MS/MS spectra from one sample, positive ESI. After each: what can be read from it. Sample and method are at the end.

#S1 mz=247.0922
86.0607(0.099)(C4H8NO+) 88.0399(0.066)(C3H6NO2+) 102.0554(0.132)(C4H8NO2+) 114.0553(0.145)(C5H8NO2+) 116.0710(0.065)(C5H10NO2+) 132.0657(0.713)(C5H10NO3+) 160.0606(1.000)(C6H10NO4+ (C3H5NO2 lost)) 188.0791(0.063) 215.0894(0.089) 247.0941(0.150)(C9H15N2O6+ (precursor))
ID: Ion formula C9H15N2O6+; adduct and structure open. Class: Carboxylic acids and derivatives. (p = 1.00). tR 18 s.
Chance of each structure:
  O=C(O)CN(CO)CCN(CC(=O)O)CC(=O)O as [M+H-H2O]+ 0.17
  C=[N+](CCN(CC(=O)O)CC(=O)O)CC(=O)O as [M]+ 0.06
  something else 0.77

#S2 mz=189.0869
84.0688(0.022) 102.0554(1.000)(C4H8NO2+ (C3H5NO2 lost)) 114.0553(0.043)(C5H8NO2+ (C2H5NO2 lost)) 126.0916(0.023) 130.0738(0.044) 132.0657(0.046)(C5H10NO3+ (C2H3NO lost)) 143.0816(0.104)(C6H11N2O2+ (CH2O2 lost)) 145.0972(0.023) 160.0605(0.042)(C6H10NO4+ (CH3N lost)) 189.0873(0.222)(C7H13N2O4+ (precursor))
ID: Ion formula C7H13N2O4+; adduct and structure open. Class: Carboxylic acids and derivatives. May be an in-source fragment. (p = 0.98). tR 20 s.

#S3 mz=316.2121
81.0704(0.062)(C6H9+) 84.0815(0.042)(C5H10N+) 87.0448(0.047)(C4H7O2+) 102.0918(1.000)(C5H12NO+) 115.0397(0.034) 123.1170(0.242)(C9H15+) 128.1073(0.035) 133.0502(0.022) 184.1706(0.024) 316.2118(0.643)(C16H30NO5+ (precursor))
ID: C16H30NO5+; most likely C16H29NO5 as [M+H]+. No structure assigned. Class: Fatty Acyls. (p = 0.90). tR 181 s.
Chance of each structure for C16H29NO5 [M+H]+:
  COC(=O)CCC(=O)OCCN1C(C)(C)CC(O)CC1(C)C 0.11
  CC1(C)CC(OC(=O)CCCC(=O)O)CC(C)(C)N1CCO (in silico) 0.03
  COC(=O)CCC(=O)OC1CC(C)(C)N(CCO)C(C)(C)C1 (in silico) 0.03
  something else 0.83

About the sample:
Mass spectrometer: Q Exactive
Study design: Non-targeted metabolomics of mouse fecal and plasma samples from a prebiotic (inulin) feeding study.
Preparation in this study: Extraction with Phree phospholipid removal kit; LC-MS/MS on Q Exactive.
Run type: pooled QC
Dataset: Plasma and Fecal Samples
